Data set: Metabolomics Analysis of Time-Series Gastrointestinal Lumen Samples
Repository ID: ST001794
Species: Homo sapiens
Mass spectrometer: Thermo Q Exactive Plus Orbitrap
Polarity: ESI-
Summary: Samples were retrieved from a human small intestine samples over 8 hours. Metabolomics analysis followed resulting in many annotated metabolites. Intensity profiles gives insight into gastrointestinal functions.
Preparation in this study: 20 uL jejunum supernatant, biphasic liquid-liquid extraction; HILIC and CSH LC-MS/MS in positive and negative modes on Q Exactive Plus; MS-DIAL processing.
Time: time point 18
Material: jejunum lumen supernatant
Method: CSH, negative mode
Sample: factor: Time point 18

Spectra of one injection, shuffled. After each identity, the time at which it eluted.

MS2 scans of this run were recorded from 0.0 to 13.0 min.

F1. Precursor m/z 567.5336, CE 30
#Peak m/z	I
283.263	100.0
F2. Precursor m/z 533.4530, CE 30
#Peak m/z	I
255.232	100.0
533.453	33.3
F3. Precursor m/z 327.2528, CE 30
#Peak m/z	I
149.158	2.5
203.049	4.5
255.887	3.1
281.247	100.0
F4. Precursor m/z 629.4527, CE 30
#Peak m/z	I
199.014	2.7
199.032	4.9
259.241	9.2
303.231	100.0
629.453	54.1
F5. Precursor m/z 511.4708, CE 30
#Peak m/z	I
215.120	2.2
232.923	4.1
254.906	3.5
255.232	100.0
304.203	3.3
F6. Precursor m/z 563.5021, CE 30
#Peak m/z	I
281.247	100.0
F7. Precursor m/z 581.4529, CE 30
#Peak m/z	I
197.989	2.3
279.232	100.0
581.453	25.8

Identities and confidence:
F1 (567.5336): Ion formula C36H71O4-; adduct and structure open. Estimated probability 0.95. Elutes at 192 s.
Assigned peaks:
- 283.263: C18H35O2-
F2 (533.4530): Ion formula C32H62NaO4-; adduct and structure open. Another ion of the same compound would help confirm this. Elutes at 140 s.
Assigned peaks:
- 533.453: C32H62NaO4- (precursor)
- 255.232: C16H31O2-
F3 (327.2528): Ion formula C19H35O4-; adduct and structure open. Estimated probability 1.00. Elutes at 154 s.
Assigned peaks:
- 281.247: C18H33O2- (CH2O2 lost)
F4 (629.4527): Ion formula C40H62NaO4-; adduct and structure open. Another ion of the same compound would help confirm this. Elutes at 109 s.
Assigned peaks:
- 629.453: C40H62NaO4- (precursor)
- 303.231: C20H31O2-
- 259.241: C19H31-
F5 (511.4708): Ion formula C32H63O4-; adduct and structure open. Estimated probability 0.96. Elutes at 140 s.
Assigned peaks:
- 255.232: C16H31O2-
F6 (563.5021): Ion formula C36H67O4-; adduct and structure open. Elutes at 155 s.
Assigned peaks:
- 281.247: C18H33O2-
F7 (581.4529): Ion formula C36H62NaO4-; adduct and structure open. Another ion of the same compound would help confirm this. Elutes at 116 s.
Assigned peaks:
- 581.453: C36H62NaO4- (precursor)
- 279.232: C18H31O2-
